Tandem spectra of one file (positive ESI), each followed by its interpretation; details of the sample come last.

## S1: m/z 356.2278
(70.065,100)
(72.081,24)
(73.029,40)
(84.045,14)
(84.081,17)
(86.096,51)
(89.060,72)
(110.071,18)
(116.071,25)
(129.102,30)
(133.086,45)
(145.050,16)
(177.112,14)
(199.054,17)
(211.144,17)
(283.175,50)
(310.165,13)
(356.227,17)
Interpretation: Ion formula C15H34NO8+; adduct and structure open. This ion alone may not settle the call. It comes off at 2.3 min.
Fragment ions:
  70.065 C4H8N+
  72.081 C4H10N+
  73.029 C3H5O2+
  84.045 C4H6NO+
  84.081 C5H10N+
  86.096 C5H12N+
  89.060 C4H9O2+
  116.071 C5H10NO2+
  145.050 C6H9O4+
  177.112 C8H17O4+
  283.175 C12H27O7+ loss of C3H7NO
  356.227 C15H34NO8+ (precursor)

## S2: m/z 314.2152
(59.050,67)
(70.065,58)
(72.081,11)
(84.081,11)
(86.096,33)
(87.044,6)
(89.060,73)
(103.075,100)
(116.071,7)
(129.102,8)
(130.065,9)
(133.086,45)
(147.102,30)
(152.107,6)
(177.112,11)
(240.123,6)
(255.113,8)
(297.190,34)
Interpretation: Ion formula C13H32NO7+; adduct and structure open. Likely class: Organooxygen compounds. It comes off at 2.4 min.
Fragment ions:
  59.050 C3H7O+
  87.044 C4H7O2+
  89.060 C4H9O2+
  103.075 C5H11O2+
  147.102 C7H15O3+
  152.107 C9H14NO+
  297.190 C13H29O7+ loss of NH3

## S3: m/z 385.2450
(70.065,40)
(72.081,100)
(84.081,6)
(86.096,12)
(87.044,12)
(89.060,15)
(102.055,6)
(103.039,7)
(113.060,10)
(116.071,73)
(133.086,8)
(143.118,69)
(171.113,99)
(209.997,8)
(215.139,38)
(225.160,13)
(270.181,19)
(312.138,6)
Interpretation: Ion C18H33N4O5+, likely [M+H]+ of C18H32N4O5; structure open. It comes off at 2.3 min.
Fragment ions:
  70.065 C4H8N+
  72.081 C4H10N+
  84.081 C5H10N+
  86.096 C5H12N+
  87.044 C4H7O2+
  102.055 C4H8NO2+
  103.039 C4H7O3+
  113.060 C6H9O2+
  116.071 C5H10NO2+
  143.118 C7H15N2O+
  171.113 C8H15N2O2+
  215.139 C10H19N2O3+
  225.160 C12H21N2O2+
  270.181 C13H24N3O3+

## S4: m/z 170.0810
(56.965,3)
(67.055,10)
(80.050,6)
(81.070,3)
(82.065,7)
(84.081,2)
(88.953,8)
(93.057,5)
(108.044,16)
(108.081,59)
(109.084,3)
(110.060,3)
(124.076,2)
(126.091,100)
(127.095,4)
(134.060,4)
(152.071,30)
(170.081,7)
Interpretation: Ion C8H12NO3+, likely [M+H]+ of C8H11NO3; structure open. It comes off at 2.3 min.
Fragment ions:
  67.055 C5H7+
  80.050 C5H6N+ loss of C3H6O3
  82.065 C5H8N+ loss of C3H4O3
  108.044 C6H6NO+ loss of C2H6O2
  108.081 C7H10N+ loss of CH2O3
  126.091 C7H12NO+ loss of CO2
  134.060 C8H8NO+ loss of 2 H2O
  152.071 C8H10NO2+ loss of H2O
  170.081 C8H12NO3+ (precursor)

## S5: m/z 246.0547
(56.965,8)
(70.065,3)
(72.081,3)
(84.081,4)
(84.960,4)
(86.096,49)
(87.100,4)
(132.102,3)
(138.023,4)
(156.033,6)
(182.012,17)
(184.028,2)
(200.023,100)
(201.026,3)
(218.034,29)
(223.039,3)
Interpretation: No confident match or formula. It comes off at 1.9 min.

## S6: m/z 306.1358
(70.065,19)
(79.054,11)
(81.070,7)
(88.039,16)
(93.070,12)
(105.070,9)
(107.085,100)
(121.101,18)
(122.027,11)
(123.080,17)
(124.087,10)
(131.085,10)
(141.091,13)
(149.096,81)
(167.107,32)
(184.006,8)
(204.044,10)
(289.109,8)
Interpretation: Ion C13H24NO5S+, likely [M+H]+ of C13H23NO5S; structure open. Likely class: Carboxylic acids and derivatives. It comes off at 2.2 min.
Fragment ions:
  70.065 C4H8N+
  79.054 C6H7+
  81.070 C6H9+
  88.039 C3H6NO2+
  93.070 C7H9+
  105.070 C8H9+
  107.085 C8H11+
  121.101 C9H13+
  122.027 C3H8NO2S+
  123.080 C8H11O+
  131.085 C10H11+
  141.091 C8H13O2+
  149.096 C10H13O+
  167.107 C10H15O2+
  289.109 C13H21O5S+ loss of NH3

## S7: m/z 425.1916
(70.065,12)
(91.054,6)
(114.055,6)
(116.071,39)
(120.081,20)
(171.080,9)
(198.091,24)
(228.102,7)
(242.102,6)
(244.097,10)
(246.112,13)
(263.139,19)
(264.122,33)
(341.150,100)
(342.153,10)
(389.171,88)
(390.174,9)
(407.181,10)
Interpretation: Ion C20H29N2O8+, likely [M+H]+ of C20H28N2O8; structure open. Likely class: Carboxylic acids and derivatives. It comes off at 2.3 min.
Structure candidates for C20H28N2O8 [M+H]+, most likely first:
  13% O=C(CNC(Cc1ccccc1)C(=O)N1CCCC1C(=O)O)C(O)C(O)C(O)CO (in silico)
  4% O=C(O)C1CCCN1C(=O)C(Cc1ccccc1)NCC1(O)OC(CO)C(O)C1O (in silico)
  83% not listed
Fragment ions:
  70.065 C4H8N+
  91.054 C7H7+
  114.055 C5H8NO2+
  116.071 C5H10NO2+
  120.081 C8H10N+
  171.080 C12H11O+
  198.091 C13H12NO+
  228.102 C14H14NO2+
  242.102 C11H16NO5+
  244.097 C14H14NO3+
  246.112 C14H16NO3+
  263.139 C14H19N2O3+
  264.122 C14H18NO4+
  341.150 C19H21N2O4+ loss of CH8O4
  389.171 C20H25N2O6+ loss of 2 H2O
  407.181 C20H27N2O7+ loss of H2O

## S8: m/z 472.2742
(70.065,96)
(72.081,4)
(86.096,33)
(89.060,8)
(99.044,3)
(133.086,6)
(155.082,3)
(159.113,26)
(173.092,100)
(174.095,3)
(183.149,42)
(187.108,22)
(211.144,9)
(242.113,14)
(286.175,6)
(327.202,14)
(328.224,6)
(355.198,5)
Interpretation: Ion C21H38N5O7+, likely [M+H]+ of C21H37N5O7; structure open. It comes off at 2.4 min.
Fragment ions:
  70.065 C4H8N+
  72.081 C4H10N+
  86.096 C5H12N+
  89.060 C4H9O2+
  159.113 C7H15N2O2+
  173.092 C7H13N2O3+
  183.149 C10H19N2O+
  187.108 C8H15N2O3+
  211.144 C11H19N2O2+
  242.113 C10H16N3O4+
  286.175 C13H24N3O4+
  327.202 C15H27N4O4+
  355.198 C16H27N4O5+

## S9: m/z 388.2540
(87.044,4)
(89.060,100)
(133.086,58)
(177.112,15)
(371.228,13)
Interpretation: [M+NH4]+ of C16H34O9: Octaethylene glycol, OCCOCCOCCOCCOCCOCCOCCOCCO. Likely class: Organooxygen compounds. It comes off at 2.3 min.
Structure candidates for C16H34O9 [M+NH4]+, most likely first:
  90% Octaethylene glycol, OCCOCCOCCOCCOCCOCCOCCOCCO
  10% not listed
Fragment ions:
  87.044 C4H7O2+
  89.060 C4H9O2+ from *CCOCCO
  177.112 C8H17O4+ from *CCOCCOCCOCCO
  371.228 C16H35O9+ loss of NH3

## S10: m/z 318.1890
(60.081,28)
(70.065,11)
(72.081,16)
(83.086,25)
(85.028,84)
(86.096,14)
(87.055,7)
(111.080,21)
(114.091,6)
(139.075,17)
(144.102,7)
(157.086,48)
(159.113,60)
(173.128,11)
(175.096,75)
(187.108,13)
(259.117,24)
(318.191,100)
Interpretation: Lipid: CAR 8:1;O2 (C15H27NO6, [M+H]+). It comes off at 2.2 min.
Fragment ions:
  60.081 C3H10N+
  70.065 C4H8N+
  72.081 C4H10N+
  83.086 C6H11+
  85.028 C4H5O2+
  86.096 C5H12N+
  111.080 C7H11O+
  114.091 C6H12NO+
  139.075 C8H11O2+
  144.102 C7H14NO2+
  157.086 C8H13O3+
  175.096 C8H15O4+
  259.117 C12H19O6+ loss of C3H9N
  318.191 C15H28NO6+ (precursor)

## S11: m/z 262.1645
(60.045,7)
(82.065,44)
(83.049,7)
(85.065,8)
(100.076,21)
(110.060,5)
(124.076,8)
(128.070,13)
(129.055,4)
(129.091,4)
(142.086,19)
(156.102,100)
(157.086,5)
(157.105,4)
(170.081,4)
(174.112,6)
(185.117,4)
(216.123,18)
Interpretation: Ion formula C12H24NO5+; adduct and structure open. Likely class: Carboxylic acids and derivatives. It comes off at 2.5 min.
Fragment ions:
  60.045 C2H6NO+
  82.065 C5H8N+
  83.049 C5H7O+
  85.065 C5H9O+
  100.076 C5H10NO+
  110.060 C6H8NO+
  124.076 C7H10NO+
  128.070 C6H10NO2+
  142.086 C7H12NO2+
  156.102 C8H14NO2+
  157.086 C8H13O3+
  174.112 C8H16NO3+ loss of C4H8O2
  185.117 C10H17O3+ loss of C2H7NO2
  216.123 C10H18NO4+ loss of C2H6O

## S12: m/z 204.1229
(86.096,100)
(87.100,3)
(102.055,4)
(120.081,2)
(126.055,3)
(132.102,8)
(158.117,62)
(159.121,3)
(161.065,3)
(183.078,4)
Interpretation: Ion formula C9H18NO4+; adduct and structure open. Likely class: Carboxylic acids and derivatives. It comes off at 2.5 min.
Fragment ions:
  86.096 C5H12N+
  132.102 C6H14NO2+ loss of C3H4O2
  158.117 C8H16NO2+ loss of CH2O2

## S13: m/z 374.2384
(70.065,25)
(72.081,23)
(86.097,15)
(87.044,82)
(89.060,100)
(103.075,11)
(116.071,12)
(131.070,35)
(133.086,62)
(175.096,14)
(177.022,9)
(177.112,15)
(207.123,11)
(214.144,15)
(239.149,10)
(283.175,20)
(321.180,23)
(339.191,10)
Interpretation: Ion formula C15H36NO9+; adduct and structure open. Likely class: Organooxygen compounds. It comes off at 2.3 min.
Fragment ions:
  87.044 C4H7O2+
  89.060 C4H9O2+
  103.075 C5H11O2+
  131.070 C6H11O3+
  175.096 C8H15O4+
  177.112 C8H17O4+
  239.149 C10H23O6+
  283.175 C12H27O7+ loss of C3H9NO2

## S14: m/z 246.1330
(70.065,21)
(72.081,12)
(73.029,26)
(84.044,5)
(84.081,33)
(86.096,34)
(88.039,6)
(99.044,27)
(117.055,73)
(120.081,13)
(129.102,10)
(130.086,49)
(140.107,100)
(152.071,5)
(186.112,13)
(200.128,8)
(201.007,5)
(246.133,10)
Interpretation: Ion C11H20NO5+, likely [M+H]+ of C11H19NO5; structure open. Likely class: Carboxylic acids and derivatives. It comes off at 2.4 min.
Fragment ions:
  70.065 C4H8N+
  72.081 C4H10N+
  73.029 C3H5O2+
  84.044 C4H6NO+
  84.081 C5H10N+
  86.096 C5H12N+
  88.039 C3H6NO2+
  99.044 C5H7O2+
  117.055 C5H9O3+
  120.081 C8H10N+
  130.086 C6H12NO2+
  140.107 C8H14NO+
  152.071 C8H10NO2+ loss of C3H10O3
  186.112 C9H16NO3+ loss of C2H4O2
  200.128 C10H18NO3+ loss of CH2O2
  246.133 C11H20NO5+ (precursor)

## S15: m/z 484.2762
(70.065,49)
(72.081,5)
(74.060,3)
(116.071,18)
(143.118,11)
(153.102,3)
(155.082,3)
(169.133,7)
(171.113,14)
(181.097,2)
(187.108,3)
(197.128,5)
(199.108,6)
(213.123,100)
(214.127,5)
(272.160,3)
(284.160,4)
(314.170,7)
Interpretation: Ion C22H38N5O7+, likely [M+H]+ of C22H37N5O7; structure open. Likely class: Polypeptides. It comes off at 2.0 min.
Structure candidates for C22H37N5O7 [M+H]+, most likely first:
  16% CC(N)C(=O)NC(C(=O)NC(C(=O)N1CCCC1C(=O)N1CCCC1C(=O)O)C(C)O)C(C)C (in silico)
  84% not listed
Fragment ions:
  70.065 C4H8N+
  72.081 C4H10N+
  116.071 C5H10NO2+
  143.118 C7H15N2O+
  169.133 C9H17N2O+
  171.113 C8H15N2O2+
  197.128 C10H17N2O2+
  199.108 C9H15N2O3+
  213.123 C10H17N2O3+
  284.160 C13H22N3O4+
  314.170 C14H24N3O5+

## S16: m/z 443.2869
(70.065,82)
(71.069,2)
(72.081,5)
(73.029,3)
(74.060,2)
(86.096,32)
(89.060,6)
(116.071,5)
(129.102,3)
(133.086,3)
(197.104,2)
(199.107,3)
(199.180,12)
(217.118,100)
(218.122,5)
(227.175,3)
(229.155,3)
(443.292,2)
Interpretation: Ion C21H39N4O6+, likely [M+H]+ of C21H38N4O6; structure open. Likely class: Polypeptides. It comes off at 2.3 min.
Structure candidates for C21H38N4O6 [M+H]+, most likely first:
  5% CCC(C)C(N)C(=O)NC(C(=O)N1CCCC1C(=O)NC(C(=O)O)C(C)O)C(C)CC (in silico)
  4% CCC(C)C(NC(=O)C(N)CC(C)C)C(=O)N1CCCC1C(=O)NC(C(=O)O)C(C)O (in silico)
  3% CCC(C)C(N)C(=O)NC(CC(C)C)C(=O)N1CCCC1C(=O)NC(C(=O)O)C(C)O (in silico)
  88% not listed
Fragment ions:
  70.065 C4H8N+
  72.081 C4H10N+
  86.096 C5H12N+
  116.071 C5H10NO2+
  199.180 C11H23N2O+
  217.118 C9H17N2O4+

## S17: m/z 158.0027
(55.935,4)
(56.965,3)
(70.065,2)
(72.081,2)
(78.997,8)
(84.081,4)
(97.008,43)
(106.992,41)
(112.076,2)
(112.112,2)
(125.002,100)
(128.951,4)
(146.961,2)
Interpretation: No confident match or formula. It comes off at 2.3 min.

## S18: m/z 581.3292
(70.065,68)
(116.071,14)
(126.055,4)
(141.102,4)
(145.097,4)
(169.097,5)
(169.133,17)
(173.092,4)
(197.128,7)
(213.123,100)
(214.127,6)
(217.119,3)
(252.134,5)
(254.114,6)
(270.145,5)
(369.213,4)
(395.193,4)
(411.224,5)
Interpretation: Ion C27H45N6O8+, likely [M+H]+ of C27H44N6O8; structure open. Likely class: Polypeptides. It comes off at 2.0 min.
Fragment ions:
  70.065 C4H8N+
  116.071 C5H10NO2+
  141.102 C7H13N2O+
  169.097 C8H13N2O2+
  169.133 C9H17N2O+
  173.092 C7H13N2O3+
  197.128 C10H17N2O2+
  213.123 C10H17N2O3+
  252.134 C12H18N3O3+
  254.114 C11H16N3O4+
  270.145 C12H20N3O4+
  369.213 C17H29N4O5+
  411.224 C19H31N4O6+

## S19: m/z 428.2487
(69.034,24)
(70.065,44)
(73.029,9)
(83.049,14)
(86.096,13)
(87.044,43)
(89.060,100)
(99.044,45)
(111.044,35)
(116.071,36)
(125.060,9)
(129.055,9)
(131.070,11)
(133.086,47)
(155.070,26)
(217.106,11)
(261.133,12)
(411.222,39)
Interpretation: Ion formula C18H38NO10+; adduct and structure open. It comes off at 2.3 min.
Fragment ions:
  69.034 C4H5O+
  73.029 C3H5O2+
  83.049 C5H7O+
  87.044 C4H7O2+
  89.060 C4H9O2+
  99.044 C5H7O2+
  111.044 C6H7O2+
  125.060 C7H9O2+
  129.055 C6H9O3+
  131.070 C6H11O3+
  155.070 C8H11O3+
  217.106 C10H17O5+
  411.222 C18H35O10+ loss of NH3

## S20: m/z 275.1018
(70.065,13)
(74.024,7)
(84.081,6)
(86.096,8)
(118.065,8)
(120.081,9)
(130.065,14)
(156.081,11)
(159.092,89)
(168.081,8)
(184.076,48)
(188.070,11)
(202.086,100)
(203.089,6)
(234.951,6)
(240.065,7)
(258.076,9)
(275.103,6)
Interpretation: Formula only (level 4): C14H14N2O4, [M+H]+. It comes off at 2.2 min.
Fragment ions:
  70.065 C4H8N+
  74.024 C2H4NO2+
  84.081 C5H10N+
  118.065 C8H8N+
  120.081 C8H10N+
  130.065 C9H8N+
  156.081 C11H10N+
  159.092 C10H11N2+
  168.081 C12H10N+
  184.076 C12H10NO+ loss of C2H5NO3
  188.070 C11H10NO2+ loss of C3H5NO2
  202.086 C12H12NO2+ loss of C2H3NO2
  240.065 C14H10NO3+ loss of H2O + NH3
  258.076 C14H12NO4+ loss of NH3
  275.103 C14H15N2O4+ (precursor)

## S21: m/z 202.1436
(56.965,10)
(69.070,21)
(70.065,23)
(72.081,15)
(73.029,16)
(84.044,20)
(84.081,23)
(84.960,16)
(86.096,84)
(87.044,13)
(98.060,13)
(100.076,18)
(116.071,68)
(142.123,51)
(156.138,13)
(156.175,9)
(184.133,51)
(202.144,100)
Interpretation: Ion formula C10H20NO3+; adduct and structure open. It comes off at 2.1 min.
Fragment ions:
  69.070 C5H9+
  70.065 C4H8N+
  72.081 C4H10N+
  73.029 C3H5O2+
  84.044 C4H6NO+
  84.081 C5H10N+
  86.096 C5H12N+
  87.044 C4H7O2+
  98.060 C5H8NO+
  100.076 C5H10NO+
  116.071 C5H10NO2+ loss of C5H10O
  142.123 C8H16NO+ loss of C2H4O2
  156.138 C9H18NO+ loss of CH2O2
  184.133 C10H18NO2+ loss of H2O
  202.144 C10H20NO3+ (precursor)

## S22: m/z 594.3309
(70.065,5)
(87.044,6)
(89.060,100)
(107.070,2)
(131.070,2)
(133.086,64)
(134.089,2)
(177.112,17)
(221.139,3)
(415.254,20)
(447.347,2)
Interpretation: Ion C24H52NO15+, likely [M+NH4]+ of C24H48O15; structure open. Likely class: Organooxygen compounds. It comes off at 2.4 min.
Structure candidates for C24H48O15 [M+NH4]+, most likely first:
  21% OCCOCCOCCOCCOCCOCCOCCOCCOCCOC1OC(CO)C(O)C(O)C1O (in silico)
  79% not listed
Fragment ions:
  87.044 C4H7O2+
  89.060 C4H9O2+
  177.112 C8H17O4+
  415.254 C18H39O10+

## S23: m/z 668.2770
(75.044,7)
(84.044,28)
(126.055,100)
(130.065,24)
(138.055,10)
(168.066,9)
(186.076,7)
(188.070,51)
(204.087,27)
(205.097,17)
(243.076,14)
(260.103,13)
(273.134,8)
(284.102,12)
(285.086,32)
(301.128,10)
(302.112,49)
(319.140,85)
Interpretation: Ion C29H42N5O13+, likely [M+H]+ of C29H41N5O13; structure open. It comes off at 2.1 min.
Fragment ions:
  75.044 C3H7O2+
  84.044 C4H6NO+
  126.055 C6H8NO2+
  130.065 C9H8N+
  138.055 C7H8NO2+
  168.066 C8H10NO3+
  186.076 C8H12NO4+
  188.070 C11H10NO2+
  204.087 C8H14NO5+
  205.097 C11H13N2O2+
  243.076 C13H11N2O3+
  260.103 C13H14N3O3+
  284.102 C15H14N3O3+
  285.086 C15H13N2O4+
  302.112 C15H16N3O4+

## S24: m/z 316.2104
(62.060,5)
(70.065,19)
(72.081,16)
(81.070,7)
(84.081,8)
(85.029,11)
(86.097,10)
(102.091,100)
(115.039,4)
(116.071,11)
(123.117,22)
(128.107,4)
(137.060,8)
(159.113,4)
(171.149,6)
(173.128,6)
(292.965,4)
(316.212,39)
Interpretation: Ion C16H30NO5+, likely [M+H]+ of C16H29NO5; structure open. Likely class: Fatty Acyls. It comes off at 2.0 min.
Structure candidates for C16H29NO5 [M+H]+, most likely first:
  10% COC(=O)CCC(=O)OCCN1C(C)(C)CC(O)CC1(C)C
  4% CC1(C)CC(OC(=O)CCCC(=O)O)CC(C)(C)N1CCO (in silico)
  4% COC(=O)CCC(=O)OC1CC(C)(C)N(CCO)C(C)(C)C1 (in silico)
  82% not listed
Fragment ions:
  62.060 C2H8NO+
  70.065 C4H8N+
  72.081 C4H10N+
  81.070 C6H9+
  84.081 C5H10N+
  85.029 C4H5O2+
  86.097 C5H12N+
  102.091 C5H12NO+
  115.039 C5H7O3+
  116.071 C5H10NO2+
  123.117 C9H15+
  128.107 C7H14NO+
  137.060 C8H9O2+
  316.212 C16H30NO5+ (precursor)

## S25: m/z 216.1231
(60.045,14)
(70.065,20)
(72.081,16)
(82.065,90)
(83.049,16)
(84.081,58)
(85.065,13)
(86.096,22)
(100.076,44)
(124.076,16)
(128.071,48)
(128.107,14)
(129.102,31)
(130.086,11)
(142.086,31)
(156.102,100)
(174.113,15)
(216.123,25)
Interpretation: Ion formula C10H18NO4+; adduct and structure open. Likely class: Carboxylic acids and derivatives. It comes off at 2.5 min.
Fragment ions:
  60.045 C2H6NO+
  70.065 C4H8N+
  72.081 C4H10N+
  82.065 C5H8N+
  83.049 C5H7O+
  84.081 C5H10N+
  85.065 C5H9O+
  86.096 C5H12N+
  100.076 C5H10NO+
  124.076 C7H10NO+ loss of C3H8O3
  128.071 C6H10NO2+ loss of C4H8O2
  128.107 C7H14NO+ loss of C3H4O3
  130.086 C6H12NO2+ loss of C4H6O2
  142.086 C7H12NO2+ loss of C3H6O2
  156.102 C8H14NO2+ loss of C2H4O2
  174.113 C8H16NO3+ loss of C2H2O
  216.123 C10H18NO4+ (precursor)

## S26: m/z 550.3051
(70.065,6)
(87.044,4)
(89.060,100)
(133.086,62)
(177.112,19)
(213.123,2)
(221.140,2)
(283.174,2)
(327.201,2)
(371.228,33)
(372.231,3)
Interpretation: Ion C22H48NO14+, likely [M+NH4]+ of C22H44O14; structure open. Likely class: Organooxygen compounds. It comes off at 2.2 min.
Structure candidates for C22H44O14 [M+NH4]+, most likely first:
  20% OCCOCCOCCOCCOCCOCCOCCOCCOC1OC(CO)C(O)C(O)C1O (in silico)
  80% not listed
Fragment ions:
  87.044 C4H7O2+
  89.060 C4H9O2+
  177.112 C8H17O4+
  371.228 C16H35O9+

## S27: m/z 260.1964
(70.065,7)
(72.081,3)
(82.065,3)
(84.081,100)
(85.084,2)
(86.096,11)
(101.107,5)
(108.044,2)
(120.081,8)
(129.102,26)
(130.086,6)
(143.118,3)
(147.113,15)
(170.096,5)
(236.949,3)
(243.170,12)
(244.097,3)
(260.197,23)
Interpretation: C12H25N3O3, [M+H]+: H-Lys-Leu-OH or an isomer (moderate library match). CC(C)CC(NC(=O)C(N)CCCCN)C(=O)O Ambiguous: Lysyl-Isoleucine (CCC(C)C(NC(=O)C(N)CCCCN)C(=O)O) fits too. Class: Organic acids and derivatives > Carboxylic acids and derivatives. It comes off at 2.0 min.
Fragment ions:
  84.081 C5H10N+
  86.096 C5H12N+
  101.107 C5H13N2+
  120.081 C8H10N+
  129.102 C6H13N2O+
  130.086 C6H12NO2+
  143.118 C7H15N2O+
  147.113 C6H15N2O2+
  243.170 C12H23N2O3+ loss of NH3
  260.197 C12H26N3O3+ (precursor)

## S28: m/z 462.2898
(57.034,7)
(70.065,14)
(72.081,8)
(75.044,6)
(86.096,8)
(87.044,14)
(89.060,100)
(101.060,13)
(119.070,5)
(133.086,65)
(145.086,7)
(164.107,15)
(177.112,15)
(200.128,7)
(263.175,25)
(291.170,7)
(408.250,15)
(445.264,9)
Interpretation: Ion C19H44NO11+, likely [M+NH4]+ of C19H40O11; structure open. It comes off at 2.5 min.
Fragment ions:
  57.034 C3H5O+
  75.044 C3H7O2+
  87.044 C4H7O2+
  89.060 C4H9O2+
  101.060 C5H9O2+
  119.070 C5H11O3+
  145.086 C7H13O3+
  164.107 C10H14NO+
  177.112 C8H17O4+
  200.128 C10H18NO3+
  445.264 C19H41O11+ loss of NH3

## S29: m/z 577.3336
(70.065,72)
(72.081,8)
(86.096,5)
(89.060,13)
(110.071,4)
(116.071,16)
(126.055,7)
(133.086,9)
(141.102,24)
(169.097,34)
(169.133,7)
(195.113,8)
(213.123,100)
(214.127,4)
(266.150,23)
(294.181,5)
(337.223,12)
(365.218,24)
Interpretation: Ion C28H45N6O7+, likely [M+H]+ of C28H44N6O7; structure open. Likely class: Polypeptides. It comes off at 2.4 min.
Structure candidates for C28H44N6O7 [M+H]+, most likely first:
  19% CC(N)C(=O)N1CCCC1C(=O)N1CCCC1C(=O)NC(C(=O)N1CCCC1C(=O)N1CCCC1C(=O)O)C(C)C (in silico)
  81% not listed
Fragment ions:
  70.065 C4H8N+
  72.081 C4H10N+
  86.096 C5H12N+
  110.071 C5H8N3+
  116.071 C5H10NO2+
  126.055 C6H8NO2+
  141.102 C7H13N2O+
  169.097 C8H13N2O2+
  169.133 C9H17N2O+
  195.113 C10H15N2O2+
  213.123 C10H17N2O3+
  266.150 C13H20N3O3+
  294.181 C15H24N3O3+
  365.218 C18H29N4O4+

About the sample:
Source: Homo sapiens
Mass spectrometer: Q Exactive
Study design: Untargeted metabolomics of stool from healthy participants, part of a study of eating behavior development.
Run details: clinical group: healthy; material: stool; method: C18 RP-UHPLC, Q Exactive, positive mode; extract: ethanol-water (9:1)
Project: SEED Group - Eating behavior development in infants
Tags: Metabolomics
